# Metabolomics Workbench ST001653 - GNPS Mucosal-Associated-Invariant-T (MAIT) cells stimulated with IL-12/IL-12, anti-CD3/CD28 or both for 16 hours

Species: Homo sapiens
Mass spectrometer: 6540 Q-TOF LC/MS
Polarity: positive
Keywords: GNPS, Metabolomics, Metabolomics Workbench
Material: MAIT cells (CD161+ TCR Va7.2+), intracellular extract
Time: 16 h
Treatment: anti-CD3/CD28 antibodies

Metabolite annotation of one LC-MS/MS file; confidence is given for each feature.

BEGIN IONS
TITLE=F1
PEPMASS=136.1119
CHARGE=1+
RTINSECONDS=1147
67.0539 25 C5H7+
76.9262 3
81.0567 12
81.0806 1
94.0758 3
96.0810 20 C6H10N+
121.0886 69 C8H11N+•
121.1352 3
122.0858 6
136.1111 100 C9H14N+ (precursor)
END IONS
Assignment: Composition C9H14N+; not identified further. (p = 1.00)

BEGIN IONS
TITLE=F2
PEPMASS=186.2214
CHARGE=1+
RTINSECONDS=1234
74.0955 7 C4H12N+
84.9608 25
87.9394 4
99.9581 10
100.9550 16
101.9615 7
128.1414 7
129.1390 9
130.1582 97 C8H20N+
186.2206 100 C12H28N+ (precursor)
END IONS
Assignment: Composition C12H28N+; not identified further. (p = 1.00)

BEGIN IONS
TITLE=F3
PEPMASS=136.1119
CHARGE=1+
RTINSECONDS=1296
77.0377 11 C6H5+
91.0547 12 C7H7+
95.0845 20 C7H11+
95.1115 1
120.0807 12 C8H10N+
121.0876 34 C8H11N+•
121.1343 1
122.0824 14
136.1123 100 C9H14N+ (precursor)
END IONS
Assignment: Composition C9H14N+; not identified further. (p = 1.00)

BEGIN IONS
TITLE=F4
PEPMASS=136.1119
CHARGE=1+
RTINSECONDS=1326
80.0488 17 C5H6N+
91.0544 17 C7H7+
93.0695 9 C7H9+
94.8970 7
95.0855 15 C7H11+
107.0684 6
120.0795 21 C8H10N+
121.1020 7
122.0908 16
136.1113 100 C9H14N+ (precursor)
END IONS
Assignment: Composition C9H14N+; not identified further. (p = 0.99)
